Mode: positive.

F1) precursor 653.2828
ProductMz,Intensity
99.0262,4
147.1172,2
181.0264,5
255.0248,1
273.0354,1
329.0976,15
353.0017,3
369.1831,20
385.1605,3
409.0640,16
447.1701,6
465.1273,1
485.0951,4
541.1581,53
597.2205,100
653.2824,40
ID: Best formula C36H39F3N2O6 as [M+H]+; not identified further. tR 9.9 min.
Fragment ions: 653.2824 precursor; 597.2205 C32H32F3N2O6+ (C4H8 lost); 541.1581 C28H24F3N2O6+; 447.1701 C27H22F3N2O+

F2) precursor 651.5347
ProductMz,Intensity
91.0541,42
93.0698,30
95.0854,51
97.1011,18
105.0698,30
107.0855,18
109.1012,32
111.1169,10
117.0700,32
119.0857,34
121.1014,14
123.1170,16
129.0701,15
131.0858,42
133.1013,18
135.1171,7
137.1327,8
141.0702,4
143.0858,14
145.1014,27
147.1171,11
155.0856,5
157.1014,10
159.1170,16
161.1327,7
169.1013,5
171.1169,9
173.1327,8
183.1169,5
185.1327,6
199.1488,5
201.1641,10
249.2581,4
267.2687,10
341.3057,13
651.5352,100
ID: Ion formula C43H71O4+; adduct and structure open. Likely class: Glycerolipids. Estimated probability 0.97. tR 17.1 min.
Fragment ions: 651.5352 precursor; 341.3057 C21H41O3+; 267.2687 C18H35O+; 249.2581 C18H33+; 201.1641 C15H21+; 199.1488 C15H19+; 185.1327 C14H17+; 183.1169 C14H15+; 173.1327 C13H17+; 171.1169 C13H15+; 169.1013 C13H13+; 161.1327 C12H17+; 159.1170 C12H15+; 157.1014 C12H13+; 155.0856 C12H11+; 147.1171 C11H15+; 145.1014 C11H13+; 143.0858 C11H11+; 141.0702 C11H9+; 137.1327 C10H17+; 135.1171 C10H15+; 133.1013 C10H13+; 131.0858 C10H11+; 129.0701 C10H9+; 123.1170 C9H15+; 121.1014 C9H13+; 119.0857 C9H11+; 117.0700 C9H9+; 111.1169 C8H15+; 109.1012 C8H13+; 107.0855 C8H11+; 105.0698 C8H9+; 97.1011 C7H13+; 95.0854 C7H11+; 93.0698 C7H9+; 91.0541 C7H7+

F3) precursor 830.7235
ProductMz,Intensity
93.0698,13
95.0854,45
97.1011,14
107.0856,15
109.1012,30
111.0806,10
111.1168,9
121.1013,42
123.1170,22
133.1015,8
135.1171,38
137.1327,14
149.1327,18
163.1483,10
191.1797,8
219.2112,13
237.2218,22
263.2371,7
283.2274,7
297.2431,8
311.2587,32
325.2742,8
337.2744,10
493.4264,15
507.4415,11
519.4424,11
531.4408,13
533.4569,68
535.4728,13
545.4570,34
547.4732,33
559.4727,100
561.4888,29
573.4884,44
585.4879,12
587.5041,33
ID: Level 3: TG 49:4 | C52H92O6 | [M+NH4]+. tR 26.7 min.
Fragment ions: 587.5041 C38H67O4+; 585.4879 C38H65O4+; 573.4884 C37H65O4+; 561.4888 C36H65O4+; 559.4727 C36H63O4+; 547.4732 C35H63O4+; 545.4570 C35H61O4+; 535.4728 C34H63O4+; 533.4569 C34H61O4+; 531.4408 C34H59O4+; 519.4424 C33H59O4+; 507.4415 C32H59O4+; 493.4264 C31H57O4+; 337.2744 C21H37O3+; 325.2742 C20H37O3+; 311.2587 C19H35O3+; 297.2431 C18H33O3+; 283.2274 C17H31O3+; 263.2371 C18H31O+; 237.2218 C16H29O+; 219.2112 C16H27+; 191.1797 C14H23+; 163.1483 C12H19+; 149.1327 C11H17+; 137.1327 C10H17+; 135.1171 C10H15+; 133.1015 C10H13+; 123.1170 C9H15+; 121.1013 C9H13+; 111.1168 C8H15+; 111.0806 C7H11O+; 109.1012 C8H13+; 107.0856 C8H11+; 97.1011 C7H13+; 95.0854 C7H11+; 93.0698 C7H9+

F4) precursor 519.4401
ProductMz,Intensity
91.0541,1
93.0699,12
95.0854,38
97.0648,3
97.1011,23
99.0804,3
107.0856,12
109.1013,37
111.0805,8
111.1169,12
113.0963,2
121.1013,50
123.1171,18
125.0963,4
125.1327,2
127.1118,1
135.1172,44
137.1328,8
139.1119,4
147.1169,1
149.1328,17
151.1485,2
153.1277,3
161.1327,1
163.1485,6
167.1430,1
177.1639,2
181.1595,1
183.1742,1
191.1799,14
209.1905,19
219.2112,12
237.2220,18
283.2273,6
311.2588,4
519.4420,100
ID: Ion formula C33H59O4+; adduct and structure open. Likely class: Glycerolipids. Estimated probability 0.96. tR 26.2 min.
Fragment ions: 519.4420 precursor; 311.2588 C19H35O3+; 283.2273 C17H31O3+; 237.2220 C16H29O+; 219.2112 C16H27+; 209.1905 C14H25O+; 191.1799 C14H23+; 177.1639 C13H21+; 163.1485 C12H19+; 153.1277 C10H17O+; 151.1485 C11H19+; 149.1328 C11H17+; 139.1119 C9H15O+; 137.1328 C10H17+; 135.1172 C10H15+; 125.1327 C9H17+; 125.0963 C8H13O+; 123.1171 C9H15+; 121.1013 C9H13+; 113.0963 C7H13O+; 111.1169 C8H15+; 111.0805 C7H11O+; 109.1013 C8H13+; 107.0856 C8H11+; 99.0804 C6H11O+; 97.1011 C7H13+; 97.0648 C6H9O+; 95.0854 C7H11+; 93.0699 C7H9+

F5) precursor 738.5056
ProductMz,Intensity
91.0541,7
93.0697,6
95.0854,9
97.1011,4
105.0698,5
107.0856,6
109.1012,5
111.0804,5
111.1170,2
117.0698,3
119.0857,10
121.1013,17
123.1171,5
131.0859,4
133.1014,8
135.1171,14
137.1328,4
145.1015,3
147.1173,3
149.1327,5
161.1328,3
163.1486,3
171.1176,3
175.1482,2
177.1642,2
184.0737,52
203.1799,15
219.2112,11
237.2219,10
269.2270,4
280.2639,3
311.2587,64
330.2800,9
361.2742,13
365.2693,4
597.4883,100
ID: Ion formula C41H73NO8P+; adduct and structure open. Likely class: Glycerophospholipids. Estimated probability 1.00. tR 17.9 min.
Fragment ions: 597.4883 C39H65O4+; 365.2693 C22H37O4+; 361.2742 C23H37O3+; 330.2800 C22H36NO+; 311.2587 C19H35O3+; 269.2270 C20H29+; 237.2219 C16H29O+; 219.2112 C16H27+; 203.1799 C15H23+; 184.0737 C5H15NO4P+; 149.1327 C11H17+; 135.1171 C10H15+; 133.1014 C10H13+; 131.0859 C10H11+; 123.1171 C9H15+; 121.1013 C9H13+; 119.0857 C9H11+; 111.0804 C7H11O+; 109.1012 C8H13+; 107.0856 C8H11+; 105.0698 C8H9+; 97.1011 C7H13+; 95.0854 C7H11+; 93.0697 C7H9+; 91.0541 C7H7+

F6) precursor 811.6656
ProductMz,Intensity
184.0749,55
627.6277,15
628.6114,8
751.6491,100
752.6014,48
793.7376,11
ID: sphingomyelin; SM 42:3;O2; C47H91N2O6P; [M+H]+. Sum composition; the individual chains are not resolved. tR 22.4 min.
Fragment ions: 751.6491 C45H88N2O4P+ (C2H4O2 lost)

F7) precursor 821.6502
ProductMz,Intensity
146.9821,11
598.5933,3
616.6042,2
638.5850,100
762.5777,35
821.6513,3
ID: C46H91N2NaO6P+; most likely C46H91N2O6P as [M+Na]+. No structure assigned. Likely class: Sphingolipids. Estimated probability 0.99. tR 22.9 min.
Fragment ions: 821.6513 precursor; 762.5777 C43H82NNaO6P+ (C3H9N lost); 638.5850 C41H77NNaO2+; 146.9821 C2H5NaO4P+

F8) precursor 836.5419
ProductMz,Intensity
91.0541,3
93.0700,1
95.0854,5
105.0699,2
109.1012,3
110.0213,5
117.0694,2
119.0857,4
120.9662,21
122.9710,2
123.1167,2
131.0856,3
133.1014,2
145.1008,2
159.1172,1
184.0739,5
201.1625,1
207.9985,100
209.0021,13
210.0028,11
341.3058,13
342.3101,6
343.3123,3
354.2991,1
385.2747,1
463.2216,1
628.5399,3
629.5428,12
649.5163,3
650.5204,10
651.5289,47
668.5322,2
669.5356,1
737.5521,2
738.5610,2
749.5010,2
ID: Tentative: PS 40:6 (C46H78NO10P, [M+H]+). Sum composition; the individual chains are not resolved. Belongs to phosphatidylserine. tR 17.6 min.
Fragment ions: 385.2747 C25H37O3+; 341.3058 C21H41O3+; 184.0739 C5H15NO4P+; 159.1172 C12H15+; 145.1008 C11H13+; 133.1014 C10H13+; 131.0856 C10H11+; 123.1167 C9H15+; 119.0857 C9H11+; 117.0694 C9H9+; 109.1012 C8H13+; 105.0699 C8H9+; 95.0854 C7H11+; 93.0700 C7H9+; 91.0541 C7H7+

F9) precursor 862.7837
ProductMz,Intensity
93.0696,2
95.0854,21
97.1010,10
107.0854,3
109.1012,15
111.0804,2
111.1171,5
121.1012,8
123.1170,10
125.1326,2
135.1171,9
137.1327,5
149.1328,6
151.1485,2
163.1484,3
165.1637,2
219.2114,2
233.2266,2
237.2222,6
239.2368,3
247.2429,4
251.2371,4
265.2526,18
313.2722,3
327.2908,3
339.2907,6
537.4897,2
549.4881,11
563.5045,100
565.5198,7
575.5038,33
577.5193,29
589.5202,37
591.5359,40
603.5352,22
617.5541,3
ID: [M+NH4]+ of TG 51:2, C54H100O6 (rule-based lipid annotation). tR 27.9 min.
Fragment ions: 603.5352 C39H71O4+; 591.5359 C38H71O4+; 589.5202 C38H69O4+; 577.5193 C37H69O4+; 575.5038 C37H67O4+; 565.5198 C36H69O4+; 563.5045 C36H67O4+; 549.4881 C35H65O4+; 339.2907 C21H39O3+; 265.2526 C18H33O+; 251.2371 C17H31O+; 237.2222 C16H29O+; 149.1328 C11H17+; 137.1327 C10H17+; 135.1171 C10H15+; 123.1170 C9H15+; 121.1012 C9H13+; 111.1171 C8H15+; 109.1012 C8H13+; 97.1010 C7H13+; 95.0854 C7H11+

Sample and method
Organism or sample type: Homo sapiens
Mass spectrometer: LTQ Orbitrap Velos
Preparation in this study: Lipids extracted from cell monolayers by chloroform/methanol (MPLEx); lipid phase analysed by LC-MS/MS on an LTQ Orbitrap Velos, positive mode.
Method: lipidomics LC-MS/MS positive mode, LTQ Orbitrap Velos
Treatment: mock infection (no virus)
Material: hepatocarcinoma cell line cells
Extract: chloroform/methanol lipid phase (MPLEx)
Time: 24 h
Project: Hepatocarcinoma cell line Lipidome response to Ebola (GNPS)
